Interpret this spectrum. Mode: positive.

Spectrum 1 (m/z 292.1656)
dominant (>50%) at m/z 219.113 [C12H15N2O2+ (C3H7NO lost)].
intermediate (15-50%) at m/z 148.076 [C9H10NO+].
minor (<15%) at m/z 246.160, 220.116, 191.118 [C11H15N2O+], 163.122, 149.078, 147.065, 146.060 [C9H8NO+], 134.060 [C8H8NO+], 133.052, 120.082.
Annotation: Level 4: C15H21N3O3 | [M+H]+. Elutes at 226 s.

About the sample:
Source given for the study: food metagenome
Mass spectrometer: maXis
Method: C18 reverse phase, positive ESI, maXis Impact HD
Material: food
Extract: ethanol-water
Dataset: GFOP - Food - Plate1-26;28
